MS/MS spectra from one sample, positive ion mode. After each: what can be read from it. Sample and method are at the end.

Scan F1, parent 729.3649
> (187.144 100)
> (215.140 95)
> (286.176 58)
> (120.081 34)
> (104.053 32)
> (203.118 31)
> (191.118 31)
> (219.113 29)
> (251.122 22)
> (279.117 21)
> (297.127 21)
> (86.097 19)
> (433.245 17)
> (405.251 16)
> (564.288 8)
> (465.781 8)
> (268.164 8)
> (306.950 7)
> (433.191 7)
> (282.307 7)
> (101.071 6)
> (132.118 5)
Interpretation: Likely formula C36H52N6O8S ([M+H]+, ion C36H53N6O8S+). (p = 0.99). Observed at 211 s.
Annotated peaks: 405.251 C21H33N4O4+; 286.176 C13H24N3O4+; 251.122 C13H19N2OS+; 219.113 C12H15N2O2+; 215.140 C10H19N2O3+; 203.118 C12H15N2O+; 191.118 C11H15N2O+; 187.144 C9H19N2O2+; 120.081 C8H10N+; 104.053 C4H10NS+; 101.071 C4H9N2O+; 86.097 C5H12N+

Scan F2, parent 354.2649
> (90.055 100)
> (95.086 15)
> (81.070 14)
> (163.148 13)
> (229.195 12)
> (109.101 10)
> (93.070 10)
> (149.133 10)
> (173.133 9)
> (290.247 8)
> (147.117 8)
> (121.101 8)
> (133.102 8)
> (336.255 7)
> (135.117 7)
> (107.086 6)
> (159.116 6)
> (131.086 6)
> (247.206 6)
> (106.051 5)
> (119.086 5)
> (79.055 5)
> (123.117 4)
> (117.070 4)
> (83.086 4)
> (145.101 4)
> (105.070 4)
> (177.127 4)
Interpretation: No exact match. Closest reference: FA 16:2 amide of alanine ([M+H]+ 324.2533), shifted by +30.0106 (+CH2O). Likely C20H35NO4, observed as [M+H]+. The link is tentative. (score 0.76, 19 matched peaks). Observed at 228 s.
Annotated peaks: 247.206 C17H27O+ loss of C3H9NO3; 177.127 C12H17O+ loss of C8H19NO3; 149.133 C11H17+; 147.117 C11H15+; 135.117 C10H15+; 133.102 C10H13+; 123.117 C9H15+; 121.101 C9H13+; 119.086 C9H11+; 109.101 C8H13+; 107.086 C8H11+; 105.070 C8H9+; 95.086 C7H11+; 93.070 C7H9+; 90.055 C3H8NO2+; 83.086 C6H11+; 81.070 C6H9+; 79.055 C6H7+

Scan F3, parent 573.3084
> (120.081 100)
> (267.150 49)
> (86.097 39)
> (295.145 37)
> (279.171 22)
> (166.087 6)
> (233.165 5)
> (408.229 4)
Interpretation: Likely formula C33H40N4O5 ([M+H]+, ion C33H41N4O5+). (p = 1.00). Observed at 229 s.
Annotated peaks: 295.145 C18H19N2O2+; 279.171 C15H23N2O3+; 267.150 C17H19N2O+; 233.165 C14H21N2O+; 166.087 C9H12NO2+; 120.081 C8H10N+; 86.097 C5H12N+
Chance of each structure for C33H40N4O5 [M+H]+: CC(C)CC(NC(=O)C(Cc1ccccc1)NC(=O)C(N)Cc1ccccc1)C(=O)NC(Cc1ccccc1)C(=O)O (in silico) (0.15); CCC(C)C(NC(=O)C(Cc1ccccc1)NC(=O)C(N)Cc1ccccc1)C(=O)NC(Cc1ccccc1)C(=O)O (in silico) (0.06); other (0.79)

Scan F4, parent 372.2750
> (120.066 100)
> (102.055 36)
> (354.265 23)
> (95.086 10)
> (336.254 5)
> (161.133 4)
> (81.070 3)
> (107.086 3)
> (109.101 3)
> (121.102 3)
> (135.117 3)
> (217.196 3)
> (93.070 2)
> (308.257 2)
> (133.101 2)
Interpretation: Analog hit: FA 17:1 amide of threonine | [M+H]+ | delta +1.9793 | +O -CH2. Formula C20H37NO5, [M+H]+. The scaffold is a hypothesis. Observed at 262 s.
Annotated peaks: 354.265 C20H36NO4+ loss of H2O; 336.254 C20H34NO3+ loss of 2 H2O; 135.117 C10H15+; 121.102 C9H13+; 120.066 C4H10NO3+; 109.101 C8H13+; 107.086 C8H11+; 102.055 C4H8NO2+; 95.086 C7H11+; 93.070 C7H9+; 81.070 C6H9+

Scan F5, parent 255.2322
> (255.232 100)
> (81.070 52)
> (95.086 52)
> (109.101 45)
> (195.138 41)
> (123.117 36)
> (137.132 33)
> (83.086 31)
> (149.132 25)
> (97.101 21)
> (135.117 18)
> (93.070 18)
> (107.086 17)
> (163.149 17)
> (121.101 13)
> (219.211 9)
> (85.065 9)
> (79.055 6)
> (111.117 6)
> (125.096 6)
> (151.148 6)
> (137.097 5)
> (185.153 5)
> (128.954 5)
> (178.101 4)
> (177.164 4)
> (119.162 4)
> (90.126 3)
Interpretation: Ion formula C16H31O2+; adduct and structure open. (p = 1.00). Observed at 268 s.
Annotated peaks: 255.232 C16H31O2+ (precursor); 219.211 C16H27+ loss of 2 H2O; 177.164 C13H21+ loss of C3H10O2; 151.148 C11H19+ loss of C5H12O2; 137.132 C10H17+ loss of C6H14O2; 137.097 C9H13O+ loss of C7H18O; 135.117 C10H15+ loss of C6H16O2; 125.096 C8H13O+ loss of C8H18O; 123.117 C9H15+ loss of C7H16O2; 121.101 C9H13+ loss of C7H18O2; 111.117 C8H15+ loss of C8H16O2; 109.101 C8H13+ loss of C8H18O2; 107.086 C8H11+ loss of C8H20O2; 97.101 C7H13+ loss of C9H18O2; 95.086 C7H11+ loss of C9H20O2; 93.070 C7H9+ loss of C9H22O2; 85.065 C5H9O+ loss of C11H22O; 83.086 C6H11+ loss of C10H20O2; 81.070 C6H9+ loss of C10H22O2; 79.055 C6H7+ loss of C10H24O2

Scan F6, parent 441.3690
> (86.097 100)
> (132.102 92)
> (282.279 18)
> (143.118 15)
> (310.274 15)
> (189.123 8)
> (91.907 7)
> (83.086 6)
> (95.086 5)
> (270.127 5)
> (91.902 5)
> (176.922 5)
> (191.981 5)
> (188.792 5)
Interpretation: Likely formula C25H48N2O4 ([M+H]+, ion C25H49N2O4+). Class: Carboxylic acids and derivatives. (p = 0.92). Observed at 341 s.
Annotated peaks: 310.274 C19H36NO2+ loss of C6H13NO2; 282.279 C18H36NO+ loss of C7H13NO3; 189.123 C8H17N2O3+; 143.118 C7H15N2O+; 132.102 C6H14NO2+; 95.086 C7H11+; 86.097 C5H12N+; 83.086 C6H11+

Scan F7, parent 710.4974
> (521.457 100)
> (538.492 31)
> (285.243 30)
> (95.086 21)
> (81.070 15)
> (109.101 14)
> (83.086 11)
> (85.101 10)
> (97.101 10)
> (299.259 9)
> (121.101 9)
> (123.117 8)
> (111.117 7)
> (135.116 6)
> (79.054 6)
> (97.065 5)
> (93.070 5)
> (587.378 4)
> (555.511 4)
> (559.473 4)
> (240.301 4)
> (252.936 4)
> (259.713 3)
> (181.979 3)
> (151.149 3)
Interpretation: Lipid: PG 30:1 (C36H69O10P, [M+NH4]+). Observed at 356 s.
Annotated peaks: 521.457 C33H61O4+ loss of C3H12NO6P; 299.259 C18H35O3+; 285.243 C17H33O3+; 135.116 C10H15+; 123.117 C9H15+; 121.101 C9H13+; 111.117 C8H15+; 109.101 C8H13+; 97.101 C7H13+; 97.065 C6H9O+; 95.086 C7H11+; 93.070 C7H9+; 85.101 C6H13+; 83.086 C6H11+; 81.070 C6H9+; 79.054 C6H7+

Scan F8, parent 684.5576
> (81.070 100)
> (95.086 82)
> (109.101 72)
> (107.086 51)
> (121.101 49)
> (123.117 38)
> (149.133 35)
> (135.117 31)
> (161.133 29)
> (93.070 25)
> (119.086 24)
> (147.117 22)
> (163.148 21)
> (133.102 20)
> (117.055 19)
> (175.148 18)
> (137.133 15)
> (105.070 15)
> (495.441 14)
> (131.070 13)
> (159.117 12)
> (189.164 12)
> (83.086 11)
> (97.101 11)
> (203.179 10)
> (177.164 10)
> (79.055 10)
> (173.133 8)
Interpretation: Likely formula C43H70O5 ([M+NH4]+, ion C43H74NO5+). Class: Prenol lipids. (p = 0.92). Observed at 360 s.
Annotated peaks: 495.441 C31H59O4+ loss of C12H15NO; 203.179 C15H23+; 189.164 C14H21+; 177.164 C13H21+; 175.148 C13H19+; 173.133 C13H17+; 163.148 C12H19+; 161.133 C12H17+; 159.117 C12H15+; 149.133 C11H17+; 147.117 C11H15+; 137.133 C10H17+; 135.117 C10H15+; 133.102 C10H13+; 131.070 C6H11O3+; 123.117 C9H15+; 121.101 C9H13+; 119.086 C9H11+; 117.055 C5H9O3+; 109.101 C8H13+; 107.086 C8H11+; 105.070 C8H9+; 97.101 C7H13+; 95.086 C7H11+; 93.070 C7H9+; 83.086 C6H11+; 81.070 C6H9+; 79.055 C6H7+

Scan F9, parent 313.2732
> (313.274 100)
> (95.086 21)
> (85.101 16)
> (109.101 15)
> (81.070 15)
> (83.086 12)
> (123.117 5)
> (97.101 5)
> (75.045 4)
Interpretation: Ion formula C19H37O3+; adduct and structure open. (p = 1.00). Observed at 397 s.
Annotated peaks: 313.274 C19H37O3+ (precursor); 123.117 C9H15+ loss of C10H22O3; 109.101 C8H13+; 97.101 C7H13+; 95.086 C7H11+; 85.101 C6H13+; 83.086 C6H11+; 81.070 C6H9+; 75.045 C3H7O2+

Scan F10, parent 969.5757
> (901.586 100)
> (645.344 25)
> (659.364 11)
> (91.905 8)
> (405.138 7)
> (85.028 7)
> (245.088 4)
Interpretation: Unknown. Observed at 401 s.

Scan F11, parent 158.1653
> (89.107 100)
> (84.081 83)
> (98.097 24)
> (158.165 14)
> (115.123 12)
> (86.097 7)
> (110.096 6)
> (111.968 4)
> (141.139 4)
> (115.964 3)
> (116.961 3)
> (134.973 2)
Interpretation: Likely formula C8H19N3 ([M+H]+, ion C8H20N3+). (p = 0.86). Observed at 471 s.
Annotated peaks: 158.165 C8H20N3+ (precursor); 115.123 C6H15N2+ loss of C2H5N; 98.097 C6H12N+ loss of C2H8N2; 89.107 C4H13N2+ loss of C4H7N; 86.097 C5H12N+ loss of C3H8N2; 84.081 C5H10N+ loss of C3H10N2

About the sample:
Sample origin: Bacillus subtilis
Acquired on: Q Exactive
Preparation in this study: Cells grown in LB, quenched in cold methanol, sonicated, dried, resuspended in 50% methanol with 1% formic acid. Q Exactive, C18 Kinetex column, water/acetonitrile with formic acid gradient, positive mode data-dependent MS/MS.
Dataset: Bacillus-Fungus interaction IV
Accession: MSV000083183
